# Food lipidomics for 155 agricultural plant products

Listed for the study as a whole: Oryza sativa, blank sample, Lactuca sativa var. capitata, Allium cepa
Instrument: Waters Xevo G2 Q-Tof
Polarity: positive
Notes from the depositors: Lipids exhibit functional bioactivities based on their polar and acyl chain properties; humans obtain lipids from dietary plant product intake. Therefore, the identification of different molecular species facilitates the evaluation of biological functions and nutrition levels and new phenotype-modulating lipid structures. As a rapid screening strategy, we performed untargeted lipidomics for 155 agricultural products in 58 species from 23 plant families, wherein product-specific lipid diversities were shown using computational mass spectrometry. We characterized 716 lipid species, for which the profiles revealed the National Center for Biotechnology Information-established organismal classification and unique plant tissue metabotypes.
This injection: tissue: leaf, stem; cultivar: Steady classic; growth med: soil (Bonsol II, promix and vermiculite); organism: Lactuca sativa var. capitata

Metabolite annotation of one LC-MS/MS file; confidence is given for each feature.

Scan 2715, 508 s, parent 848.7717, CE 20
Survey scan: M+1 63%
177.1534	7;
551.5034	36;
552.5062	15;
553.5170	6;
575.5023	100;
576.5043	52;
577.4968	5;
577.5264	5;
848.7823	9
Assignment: [M+NH4]+ of TG 50:2, C53H98O6 (rule-based lipid annotation).
Peaks:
- m/z 551.5034 C35H67O4+
- m/z 553.5170 C35H69O4+
- m/z 575.5023 C37H67O4+

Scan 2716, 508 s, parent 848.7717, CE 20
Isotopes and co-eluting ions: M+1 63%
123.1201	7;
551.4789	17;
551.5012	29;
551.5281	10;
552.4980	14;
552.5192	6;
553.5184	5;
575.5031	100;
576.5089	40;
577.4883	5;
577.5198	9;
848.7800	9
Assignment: triacylglycerol; TG 50:2; C53H98O6; [M+NH4]+.
Peaks:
- m/z 551.5012 C35H67O4+
- m/z 552.4980 C34H66NO4+
- m/z 553.5184 C35H69O4+
- m/z 575.5031 C37H67O4+
- m/z 577.5198 C37H69O4+
- m/z 848.7800 C53H102NO6+ (precursor)

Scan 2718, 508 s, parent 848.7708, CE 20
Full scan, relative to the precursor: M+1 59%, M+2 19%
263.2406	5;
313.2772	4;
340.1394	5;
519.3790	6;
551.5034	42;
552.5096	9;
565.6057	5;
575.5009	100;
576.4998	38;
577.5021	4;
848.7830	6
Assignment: Ion formula C53H102NO6+; adduct and structure open. Class: Glycerolipids.
Peaks:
- m/z 551.5034 C35H67O4+
- m/z 575.5009 C37H67O4+
- m/z 576.4998 C36H66NO4+

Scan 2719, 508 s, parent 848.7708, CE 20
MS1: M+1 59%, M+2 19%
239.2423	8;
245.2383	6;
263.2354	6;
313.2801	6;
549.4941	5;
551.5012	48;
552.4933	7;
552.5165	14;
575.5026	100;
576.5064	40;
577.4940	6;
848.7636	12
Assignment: Lipid: TG 50:2 (C53H98O6, [M+NH4]+). Only the total of carbons and double bonds is known.
Peaks:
- m/z 263.2354 C18H31O+
- m/z 551.5012 C35H67O4+
- m/z 575.5026 C37H67O4+
- m/z 848.7636 C53H102NO6+ (precursor)

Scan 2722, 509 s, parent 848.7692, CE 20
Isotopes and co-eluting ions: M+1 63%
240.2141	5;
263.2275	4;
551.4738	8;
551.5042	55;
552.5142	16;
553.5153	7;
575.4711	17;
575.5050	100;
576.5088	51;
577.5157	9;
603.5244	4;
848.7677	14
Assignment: Lipid: TG 50:2 (C53H98O6, [M+NH4]+). Sum composition; the individual chains are not resolved.
Peaks:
- m/z 551.5042 C35H67O4+
- m/z 575.5050 C37H67O4+
- m/z 576.5088 C37H68O4+•
- m/z 577.5157 C37H69O4+
- m/z 848.7677 C53H102NO6+ (precursor)

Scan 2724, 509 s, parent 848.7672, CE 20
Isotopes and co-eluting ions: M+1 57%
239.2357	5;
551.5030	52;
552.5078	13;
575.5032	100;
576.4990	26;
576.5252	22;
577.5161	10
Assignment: Ion formula C53H102NO6+; adduct and structure open. Class: Glycerolipids.
Peaks:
- m/z 239.2357 C16H31O+
- m/z 551.5030 C35H67O4+
- m/z 575.5032 C37H67O4+
- m/z 576.4990 C36H66NO4+
- m/z 577.5161 C37H69O4+

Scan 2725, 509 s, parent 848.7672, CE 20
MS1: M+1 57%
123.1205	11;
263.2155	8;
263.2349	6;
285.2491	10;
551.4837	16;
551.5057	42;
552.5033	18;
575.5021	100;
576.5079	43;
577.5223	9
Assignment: [M+NH4]+ of TG 50:2, C53H98O6 (rule-based lipid annotation).
Peaks:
- m/z 551.5057 C35H67O4+
- m/z 575.5021 C37H67O4+
- m/z 577.5223 C37H69O4+

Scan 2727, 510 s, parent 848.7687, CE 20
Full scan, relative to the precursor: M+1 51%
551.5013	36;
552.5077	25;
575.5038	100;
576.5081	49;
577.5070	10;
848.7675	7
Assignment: Level 3: TG 50:2 | C53H98O6 | [M+NH4]+. Only the total of carbons and double bonds is known.
Peaks:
- m/z 551.5013 C35H67O4+
- m/z 575.5038 C37H67O4+
- m/z 848.7675 C53H102NO6+ (precursor)

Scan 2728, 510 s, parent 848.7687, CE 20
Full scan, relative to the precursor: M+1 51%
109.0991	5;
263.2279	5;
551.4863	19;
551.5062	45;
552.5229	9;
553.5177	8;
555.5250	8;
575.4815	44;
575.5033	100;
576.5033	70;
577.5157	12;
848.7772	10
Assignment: triacylglycerol; TG 50:2; C53H98O6; [M+NH4]+. Sum composition; the individual chains are not resolved.
Peaks:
- m/z 551.5062 C35H67O4+
- m/z 553.5177 C35H69O4+
- m/z 575.5033 C37H67O4+
- m/z 577.5157 C37H69O4+
- m/z 848.7772 C53H102NO6+ (precursor)

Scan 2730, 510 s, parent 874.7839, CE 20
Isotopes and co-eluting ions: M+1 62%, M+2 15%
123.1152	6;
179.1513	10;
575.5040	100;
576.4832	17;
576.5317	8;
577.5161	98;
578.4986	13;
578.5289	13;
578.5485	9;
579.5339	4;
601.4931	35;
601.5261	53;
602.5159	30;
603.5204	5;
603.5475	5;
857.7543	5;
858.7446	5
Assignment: Ion formula C55H104NO6+; adduct and structure open. Class: Glycerolipids.
Peaks:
- m/z 575.5040 C37H67O4+
- m/z 576.5317 C37H70NO3+
- m/z 577.5161 C37H69O4+
- m/z 578.5485 C37H72NO3+
- m/z 602.5159 C38H68NO4+
- m/z 857.7543 C55H101O6+

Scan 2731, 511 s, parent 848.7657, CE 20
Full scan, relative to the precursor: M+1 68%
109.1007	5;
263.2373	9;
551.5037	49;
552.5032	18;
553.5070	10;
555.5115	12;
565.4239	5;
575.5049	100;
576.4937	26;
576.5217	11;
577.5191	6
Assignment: [M+NH4]+ of TG 50:2, C53H98O6 (rule-based lipid annotation). Sum composition; the individual chains are not resolved.
Peaks:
- m/z 109.1007 C8H13+
- m/z 263.2373 C18H31O+
- m/z 551.5037 C35H67O4+
- m/z 575.5049 C37H67O4+
- m/z 576.5217 C33H70NO6+
- m/z 577.5191 C37H69O4+

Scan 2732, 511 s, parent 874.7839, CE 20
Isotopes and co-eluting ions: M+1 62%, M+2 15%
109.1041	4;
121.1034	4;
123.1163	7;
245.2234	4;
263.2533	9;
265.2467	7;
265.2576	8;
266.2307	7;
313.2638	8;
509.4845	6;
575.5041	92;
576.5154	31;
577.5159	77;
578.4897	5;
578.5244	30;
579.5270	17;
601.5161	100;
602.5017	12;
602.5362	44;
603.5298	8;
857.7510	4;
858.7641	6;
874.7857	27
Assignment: Ion formula C55H104NO6+; adduct and structure open. Class: Glycerolipids.
Peaks:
- m/z 123.1163 C9H15+
- m/z 575.5041 C37H67O4+
- m/z 577.5159 C37H69O4+
- m/z 601.5161 C39H69O4+
- m/z 602.5362 C35H72NO6+
- m/z 874.7857 C55H104NO6+ (precursor)

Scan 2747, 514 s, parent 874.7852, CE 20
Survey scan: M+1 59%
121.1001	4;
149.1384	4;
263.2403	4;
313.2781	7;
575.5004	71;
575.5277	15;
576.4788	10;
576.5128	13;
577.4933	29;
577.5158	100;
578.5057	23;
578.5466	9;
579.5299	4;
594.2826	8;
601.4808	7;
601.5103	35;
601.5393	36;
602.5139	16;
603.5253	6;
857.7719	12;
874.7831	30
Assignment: Ion formula C55H104NO6+; adduct and structure open. Class: Glycerolipids.
Peaks:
- m/z 575.5004 C37H67O4+
- m/z 576.5128 C37H68O4+•
- m/z 577.5158 C37H69O4+
- m/z 601.5103 C38H67NO4+•
- m/z 601.5393 C36H73O6+
- m/z 874.7831 C55H104NO6+ (precursor)

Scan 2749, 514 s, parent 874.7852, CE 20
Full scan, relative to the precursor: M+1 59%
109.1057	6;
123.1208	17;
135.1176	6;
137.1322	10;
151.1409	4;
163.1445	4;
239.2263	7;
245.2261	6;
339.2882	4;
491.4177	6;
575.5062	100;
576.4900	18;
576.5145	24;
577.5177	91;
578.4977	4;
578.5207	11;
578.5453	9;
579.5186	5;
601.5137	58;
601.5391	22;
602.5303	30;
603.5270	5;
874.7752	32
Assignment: Lipid: TG 52:3 (C55H100O6, [M+NH4]+). Only the total of carbons and double bonds is known.
Peaks:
- m/z 135.1176 C10H15+
- m/z 137.1322 C10H17+
- m/z 245.2261 C18H29+
- m/z 339.2882 C21H39O3+
- m/z 575.5062 C37H67O4+
- m/z 576.5145 C37H68O4+•
- m/z 577.5177 C37H69O4+
- m/z 601.5391 C36H73O6+
- m/z 602.5303 C39H70O4+•
